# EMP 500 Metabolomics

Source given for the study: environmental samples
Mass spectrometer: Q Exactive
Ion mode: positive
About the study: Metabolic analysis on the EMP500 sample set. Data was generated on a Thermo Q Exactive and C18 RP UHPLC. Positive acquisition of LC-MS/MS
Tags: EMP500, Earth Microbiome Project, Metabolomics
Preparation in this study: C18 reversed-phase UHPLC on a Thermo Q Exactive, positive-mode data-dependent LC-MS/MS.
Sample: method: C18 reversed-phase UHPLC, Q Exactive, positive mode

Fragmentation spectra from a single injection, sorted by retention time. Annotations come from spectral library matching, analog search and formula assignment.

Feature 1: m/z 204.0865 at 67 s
60.0448,999[C2H6NO+] 68.0498,51[C4H6N+] 73.0286,31 84.0445,84[C4H6NO+] 84.9598,24 85.0284,96[C4H5O2+] 96.0443,169[C5H6NO+] 97.0285,140[C5H5O2+] 99.0440,47[C5H7O2+] 110.0598,41[C6H8NO+ (loss of C2H6O4)] 114.0549,211[C5H8NO2+ (loss of C3H6O3)] 126.0549,137[C6H8NO2+ (loss of C2H6O3)] 127.0390,30 138.0548,66[C7H8NO2+ (loss of CH6O3)] 139.9822,32 144.0656,24 145.0499,43[C6H9O4+ (loss of C2H5NO)] 156.0657,25 163.9405,31 168.0656,51[C8H10NO3+ (loss of 2 H2O)] 186.0765,39 204.0866,315[C8H14NO5+ (precursor)]
Result: Composition C8H14NO5+; not identified further. Class: Organooxygen compounds. (p = 1.00)

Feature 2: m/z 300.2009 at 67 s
87.0442,68[C4H7O2+] 89.0597,999[C4H9O2+] 107.0700,28 133.0858,542[C6H13O3+] 177.1121,148 239.1488,25 283.1747,401[C12H27O7+ (loss of NH3)]
Result: Best structure, with high confidence: Hexaethylene glycol, OCCOCCOCCOCCOCCOCCO (C12H26O7, [M+NH4]+). Class: Organooxygen compounds. (p = 0.95).
Candidates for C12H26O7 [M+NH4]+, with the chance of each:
  Hexaethylene glycol, OCCOCCOCCOCCOCCOCCO: 95%
  other: 5%

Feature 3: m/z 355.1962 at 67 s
73.0286,999[C3H5O2+] 87.0443,57[C4H7O2+] 89.0597,992[C4H9O2+] 133.0859,544[C6H13O3+] 177.1117,102[C8H17O4+] 239.1478,23 283.1753,58[C12H27O7+ (loss of C3H4O2)] 327.2035,20
Result: C15H31O9+; most likely C15H30O9 as [M+H]+. No structure assigned. Class: Carboxylic acids and derivatives. (p = 0.98).
Candidates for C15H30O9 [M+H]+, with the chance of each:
  O=COCCOCCOCCOCCOCCOCCOCCO (in silico): 22%
  other: 78%

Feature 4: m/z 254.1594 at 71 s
59.0496,25 73.0288,61[C3H5O2+] 87.0441,999[C4H7O2+] 89.0600,62[C4H9O2+] 103.0393,22 131.0702,165[C6H11O3+] 151.0964,26 213.9237,75 219.1221,102[C10H19O5+ (loss of H2O + NH3)]
Result: C10H24NO6+; most likely C10H20O6 as [M+NH4]+. No structure assigned. (p = 0.98).
Candidates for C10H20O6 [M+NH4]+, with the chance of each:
  O=CCOCCOCCOCCOCCO: 7%
  2-[2-[2-(2-hydroxyethoxy)ethoxy]ethoxy]ethyl acetate, CC(=O)OCCOCCOCCOCCO (in silico): 3%
  other: 90%

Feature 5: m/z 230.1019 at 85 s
68.0500,41[C4H6N+] 84.9596,74 98.0602,80[C5H8NO+] 99.0442,66[C5H7O2+] 104.0710,77[C4H10NO2+] 109.0282,58[C6H5O2+] 128.0704,45[C6H10NO2+] 129.0788,39 132.0652,68[C5H10NO3+ (loss of C5H6O2)] 144.0664,50[C6H10NO3+ (loss of C4H6O2)] 184.0964,83[C9H14NO3+ (loss of CH2O2)] 194.0823,47 201.0061,63 202.1081,46[C9H16NO4+ (loss of CO)] 212.0917,285[C10H14NO4+ (loss of H2O)] 230.1025,999[C10H16NO5+ (precursor)]
Result: Ion formula probably C10H16NO5+. (p = 0.77)

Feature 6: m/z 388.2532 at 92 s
74.0964,27 87.0440,30 89.0597,999[C4H9O2+] 91.8692,20 133.0858,625[C6H13O3+] 163.0763,34 177.1113,174[C8H17O4+] 327.1973,21 371.2269,185[C16H35O9+ (loss of NH3)]
Result: Best structure, with high confidence: Octaethylene glycol, OCCOCCOCCOCCOCCOCCOCCOCCO (C16H34O9, [M+NH4]+). Class: Organooxygen compounds. (p = 0.90).
Candidates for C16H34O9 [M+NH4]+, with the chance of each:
  Octaethylene glycol, OCCOCCOCCOCCOCCOCCOCCOCCO: 90%
  other: 10%

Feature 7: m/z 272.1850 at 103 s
55.9046,28 58.0655,999[C3H8N+] 67.0547,43[C5H7+] 70.9810,30 81.0702,58[C6H9+] 84.0809,38 84.9600,141 107.0501,29 115.0389,46[C5H7O3+] 123.1166,254[C9H15+] 138.9908,31 140.1435,162[C9H18N+] 165.0702,51 171.1261,140 174.9005,52 192.9116,59 202.1082,54[C9H16NO4+ (loss of C5H10)] 220.9060,52 238.9150,39 248.9007,73 266.9111,70 272.1847,941[C14H26NO4+ (precursor)]
Result: C14H26NO4+; most likely C14H25NO4 as [M+H]+. No structure assigned. (p = 0.97).
Candidates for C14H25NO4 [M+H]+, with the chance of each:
  COC(=O)CCC(=O)OC1CC(C)(C)NC(C)(C)C1: 30%
  CC1(C)CC(OC(=O)CCCC(=O)O)CC(C)(C)N1: 28%
  CC(CC(=O)OC1CC(C)(C)NC(C)(C)C1)C(=O)O: 4%
  other: 38%

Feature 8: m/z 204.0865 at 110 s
60.0448,999[C2H6NO+] 68.0497,86[C4H6N+] 73.0287,43[C3H5O2+] 84.0444,127[C4H6NO+] 85.0284,101[C4H5O2+] 96.0443,321[C5H6NO+] 97.0284,246[C5H5O2+] 99.0440,66[C5H7O2+] 110.0602,61[C6H8NO+ (loss of C2H6O4)] 114.0549,374[C5H8NO2+ (loss of C3H6O3)] 123.0803,47 126.0549,173[C6H8NO2+ (loss of C2H6O3)] 127.0390,44[C6H7O3+ (loss of C2H7NO2)] 138.0549,120[C7H8NO2+ (loss of CH6O3)] 139.9819,87 144.0654,44[C6H10NO3+ (loss of C2H4O2)] 145.0496,49[C6H9O4+ (loss of C2H5NO)] 156.0652,34[C7H10NO3+ (loss of CH4O2)] 168.0651,87[C8H10NO3+ (loss of 2 H2O)] 186.0764,64[C8H12NO4+ (loss of H2O)] 204.0866,464[C8H14NO5+ (precursor)]
Result: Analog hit: Glucosamine | NC1C(O)OC(CO)C(O)C1O | [M+H-H2O]+ | delta +42.0106 | +C2H2O. That gives C8H14NO5+. The formula is firmer than the structure.

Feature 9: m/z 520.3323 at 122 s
87.0441,100[C4H7O2+] 89.0597,999[C4H9O2+] 107.0701,22 131.0701,42[C6H11O3+] 133.0858,625[C6H13O3+] 137.0594,31 177.1120,162[C8H17O4+] 503.3047,37[C22H47O12+ (loss of NH3)]
Result: [M+NH4]+ of undecaethylene glycol (C22H46O12); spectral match. OCCOCCOCCOCCOCCOCCOCCOCCOCCOCCOCCO. Belongs to Organic oxygen compounds / Organooxygen compounds.

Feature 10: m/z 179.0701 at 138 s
55.0183,241[C3H3O+] 56.9653,29 73.0286,405 89.0596,39 91.0541,102[C7H7+ benzyl/tropylium] 95.0490,27[C6H7O+ (loss of C4H4O2)] 105.0698,152[C8H9+ (loss of C2H2O3)] 115.0543,31[C9H7+ (loss of CH2O2 + H2O)] 119.0491,342[C8H7O+ (loss of C2H4O2)] 123.0439,40[C7H7O2+ (loss of C3H4O)] 133.0646,226[C9H9O+ (loss of CH2O2)] 136.0520,27 137.0598,23[C8H9O2+ (loss of C2H2O)] 146.0359,57 147.0439,999[C9H7O2+ coumaroyl acylium] 148.0471,38 161.0596,609[C10H9O2+ (loss of H2O)] 162.0635,27 179.0702,597[C10H11O3+ (precursor)]
Result: Coniferyl aldehyde, C10H10O3, [M+H]+, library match (level 2). SMILES C(C=O)=Cc1ccc(O)c(OC)c1. (Benzenoids / Phenols)

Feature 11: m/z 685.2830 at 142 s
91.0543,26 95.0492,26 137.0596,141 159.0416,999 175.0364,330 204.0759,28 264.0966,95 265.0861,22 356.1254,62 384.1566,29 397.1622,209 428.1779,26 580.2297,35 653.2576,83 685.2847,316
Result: No confident match or formula.

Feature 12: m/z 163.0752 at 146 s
57.0338,125[C3H5O+] 69.0337,300[C4H5O+ (loss of C6H6O)] 80.9452,133 83.0493,86[C5H7O+ (loss of C5H4O)] 84.9598,114 85.0284,220[C4H5O2+ (loss of C6H6)] 87.0439,115[C4H7O2+ (loss of C6H4)] 97.0284,75[C5H5O2+ (loss of C5H6)] 99.0440,189[C5H7O2+ (loss of C5H4)] 100.0243,111 103.0541,244[C8H7+ (loss of C2H4O2)] 105.0334,999[C7H5O+ (loss of C3H6O)] 107.0491,142[C7H7O+ (loss of C3H4O)] 116.9661,343 117.0546,275 119.0175,77 127.0389,63 131.0490,577[C9H7O+ (loss of CH4O)] 139.9821,796 140.0301,133 149.0356,107 163.0752,541[C10H11O2+ (precursor)]
Result: Composition C10H11O2+; not identified further. (p = 1.00)

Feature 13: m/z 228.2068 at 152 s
57.0704,29 72.0810,999[C4H10N+] 84.9596,22 111.0443,22 149.0592,56 156.1384,658[C9H18NO+ (loss of C3H8N2)] 163.9401,71 181.9503,30 183.1491,549[C10H19N2O+ (loss of C2H7N)]
Result: Composition C12H26N3O+; not identified further. (p = 0.92)

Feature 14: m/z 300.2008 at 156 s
58.0655,40 87.0441,70[C4H7O2+] 89.0597,999[C4H9O2+] 131.0491,168[C9H7O+] 131.0853,102[C10H11+] 133.0858,582[C6H13O3+] 137.0597,136[C8H9O2+] 149.0601,73[C9H9O2+] 151.0753,88[C9H11O2+] 159.0804,180[C11H11O+] 177.0546,180 177.0911,59 177.1122,155 195.0800,44 213.0911,43 223.0755,49 237.0910,89 241.0860,37 255.1013,228 283.0960,38 283.1328,71 283.1747,346[C12H27O7+ (loss of NH3)]
Result: Composition C12H30NO7+; not identified further. (p = 0.97).
Candidates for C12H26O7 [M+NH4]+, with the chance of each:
  Hexaethylene glycol, OCCOCCOCCOCCOCCOCCO: 35%
  other: 65%

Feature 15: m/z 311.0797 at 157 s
92.0494,205[C6H6N+] 108.0443,327[C6H6NO+] 110.0600,20[C6H8NO+] 127.0500,23[C5H7N2O2+] 154.0610,29[C6H8N3O2+] 155.0687,46 156.0112,657[C6H6NO2S+] 156.0767,747[C6H10N3O2+] 157.0807,18 173.0581,34 218.0229,117[C6H8N3O4S+ (loss of C6H7N)] 230.0795,31 245.1030,179[C12H13N4O2+ (loss of H2O2S)] 311.0799,999[C12H15N4O4S+ (precursor)]
Result: Level 2: Sulfadimethoxine | C12H14N4O4S | [M+H]+ | COc1cc(NS(=O)(=O)c2ccc(N)cc2)nc(OC)n1 The isomer Sulfadoxine (COc1ncnc(NS(=O)(=O)c2ccc(N)cc2)c1OC) fits about as well. Compound class: Benzenoids / Benzene and substituted derivatives.

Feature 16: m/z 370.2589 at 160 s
73.0287,89[C3H5O2+] 87.0441,234[C4H7O2+] 89.0596,833 121.1012,89[C9H13+] 123.1166,97[C9H15+] 133.0858,383 155.0856,221[C12H11+] 173.1328,89[C13H17+] 197.1325,222[C15H17+] 201.1638,220[C15H21+] 209.1167,288[C12H17O3+] 211.1480,699 213.1638,85 215.1427,120 247.1693,113 253.1946,484[C19H25+] 257.1539,197[C17H21O2+] 261.1486,142 271.2050,602[C19H27O+ (loss of CH9NO4)] 277.1787,241[C17H25O3+ (loss of C3H11NO2)] 299.1993,312[C20H27O2+ (loss of H9NO3)] 317.2104,999[C20H29O3+ (loss of 2 H2O + NH3)]
Result: C20H36NO5+; most likely C20H32O5 as [M+NH4]+. No structure assigned. (p = 0.93)

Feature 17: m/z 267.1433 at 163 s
59.0496,22 71.0859,49[C5H11+] 73.0286,999[C3H5O2+] 87.0441,239[C4H7O2+] 89.0597,952[C4H9O2+] 133.0858,431[C6H13O3+] 151.0968,24 177.1121,73[C8H17O4+ (loss of C3H6O3)] 195.1229,85[C8H19O5+ (loss of C3H4O2)] 223.1179,21 239.1487,119[C10H23O6+ (loss of CO)]
Result: C11H23O7+; most likely C11H22O7 as [M+H]+. No structure assigned. Class: Carboxylic acids and derivatives. (p = 0.99).
Candidates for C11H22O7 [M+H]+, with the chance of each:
  O=COCCOCCOCCOCCOCCO (in silico): 22%
  other: 78%

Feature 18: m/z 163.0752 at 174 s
57.0340,129[C3H5O+] 69.0338,189[C4H5O+ (loss of C6H6O)] 73.0287,77[C3H5O2+ (loss of C7H6)] 80.9453,61 83.0493,63[C5H7O+ (loss of C5H4O)] 84.9599,53 85.0284,181[C4H5O2+ (loss of C6H6)] 87.0440,141[C4H7O2+ (loss of C6H4)] 99.0439,190[C5H7O2+ (loss of C5H4)] 100.0243,88 103.0541,142[C8H7+ (loss of C2H4O2)] 105.0334,999[C7H5O+ (loss of C3H6O)] 116.9662,189 117.0546,180 117.0698,96[C9H9+ (loss of CH2O2)] 119.0175,95 131.0491,432[C9H7O+ (loss of CH4O)] 134.0812,51 139.9820,444 140.0299,82 145.0649,135[C10H9O+ (loss of H2O)] 163.0753,411[C10H11O2+ (precursor)]
Result: Composition C10H11O2+; not identified further. (p = 1.00)

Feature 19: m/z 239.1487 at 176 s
59.0495,34 73.0286,168[C3H5O2+] 87.0441,40[C4H7O2+] 89.0597,999[C4H9O2+] 105.0334,71[C7H5O+] 107.0703,44[C4H11O3+] 133.0859,388[C6H13O3+] 137.0596,41[C8H9O2+] 151.0968,39 163.0754,60 174.0254,23 177.1116,37 195.1226,134[C8H19O5+ (loss of C2H4O)] 208.0567,22 239.1478,55[C10H23O6+ (precursor)]
Result: Composition C10H23O6+; not identified further. Class: Organooxygen compounds. May be an in-source fragment. (p = 1.00)

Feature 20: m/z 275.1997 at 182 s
67.0545,160[C5H7+] 81.0700,145[C6H9+] 91.0541,185[C7H7+] 93.0698,136[C7H9+] 95.0855,121[C7H11+] 105.0699,204[C8H9+] 117.0698,167[C9H9+] 119.0856,133[C9H11+] 123.0804,136[C8H11O+] 131.0854,229[C10H11+] 133.1010,141[C10H13+] 145.1012,216[C11H13+] 159.1168,176[C12H15+] 169.1013,178 173.1323,139[C13H17+] 183.1167,112 187.1118,170[C13H15O+ (loss of C5H12O)] 191.1427,112[C13H19O+ (loss of C5H8O)] 215.1794,203[C16H23+ (loss of C2H4O2)] 239.1796,165[C18H23+ (loss of 2 H2O)] 257.1898,337[C18H25O+ (loss of H2O)] 275.1999,999[C18H27O2+ (precursor)]
Result: Composition C18H27O2+; not identified further. (p = 1.00)

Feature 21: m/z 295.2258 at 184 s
55.0547,230[C4H7+] 67.0545,538[C5H7+] 71.0857,560[C5H11+] 79.0543,291[C6H7+] 81.0699,533[C6H9+] 83.0855,337[C6H11+] 93.0698,450[C7H9+] 95.0855,411[C7H11+] 97.1011,382[C7H13+] 99.0804,464[C6H11O+] 107.0854,361[C8H11+] 109.1011,304[C8H13+] 111.0804,252[C7H11O+] 121.1011,284[C9H13+] 125.0960,350[C8H13O+] 133.1010,264[C10H13+] 135.1167,258[C10H15+] 147.1167,270[C11H15+] 151.1116,435[C10H15O+] 161.1324,240[C12H17+] 277.2155,999[C18H29O2+ (loss of H2O)] 295.2259,356[C18H31O3+ (precursor)]
Result: Composition C18H31O3+; not identified further. (p = 1.00)

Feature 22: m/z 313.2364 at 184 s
55.0547,248[C4H7+] 67.0545,607[C5H7+] 69.0701,386[C5H9+] 79.0543,277[C6H7+] 81.0699,696[C6H9+] 83.0855,360[C6H11+] 93.0698,494[C7H9+] 95.0854,522[C7H11+] 97.1011,319[C7H13+] 107.0854,378[C8H11+] 109.1011,642[C8H13+] 111.0803,295[C7H11O+] 121.1011,404[C9H13+] 125.0959,304[C8H13O+] 133.1010,311[C10H13+] 135.1167,347[C10H15+] 139.1116,409[C9H15O+] 147.1167,375[C11H15+] 149.1324,357[C11H17+] 173.1174,372 277.2155,999[C18H29O2+ (loss of 2 H2O)] 295.2258,556[C18H31O3+ (loss of H2O)]
Result: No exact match. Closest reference: FA 18:2;O3 ([M+H-H2O]+ 311.2217), shifted by +2.0157 (+H2). That gives C18H33O4+. Suggests two more hydrogens (a reduced form). The link is tentative.

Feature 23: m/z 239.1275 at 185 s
57.0339,46[C3H5O+] 59.0495,854[C3H7O+] 73.0286,32 89.0597,265[C4H9O2+] 105.0334,999[C7H5O+] 106.0367,30 117.0909,39 123.0440,25 133.0858,97[C6H13O3+] 163.0753,905[C10H11O2+ (loss of C3H8O2)] 164.0787,41 195.1226,25
Result: C13H19O4+; most likely C13H18O4 as [M+H]+. No structure assigned. (p = 0.98).
Candidates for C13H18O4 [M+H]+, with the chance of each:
  2-[2-(2-methoxyethoxy)ethoxy]-1-phenylethanone, COCCOCCOCC(=O)c1ccccc1: 14%
  1-(2-hydroxypropoxy)propan-2-yl benzoate, CC(O)COCC(C)OC(=O)c1ccccc1: 9%
  other: 77%

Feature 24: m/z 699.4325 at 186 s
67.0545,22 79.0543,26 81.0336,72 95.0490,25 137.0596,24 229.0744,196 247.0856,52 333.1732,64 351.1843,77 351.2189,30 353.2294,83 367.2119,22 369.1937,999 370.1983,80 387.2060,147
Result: Not annotated.

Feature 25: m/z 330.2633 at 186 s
67.0545,370[C5H7+] 79.0543,157[C6H7+] 81.0700,345[C6H9+] 89.0598,221 93.0698,259[C7H9+] 95.0856,330[C7H11+] 97.1012,164[C7H13+] 107.0854,299[C8H11+] 109.1012,577[C8H13+] 119.0854,178[C9H11+] 121.1008,260[C9H13+] 125.0963,179[C8H13O+] 137.0961,192[C9H13O+] 155.1066,500[C9H15O2+] 173.1173,999[C9H17O3+] 267.1739,160 275.2005,145 277.2148,422 285.1843,446 295.2247,208 303.1951,139 313.1785,316
Result: C18H36NO4+; most likely C18H32O4 as [M+NH4]+. No structure assigned. (p = 0.93)
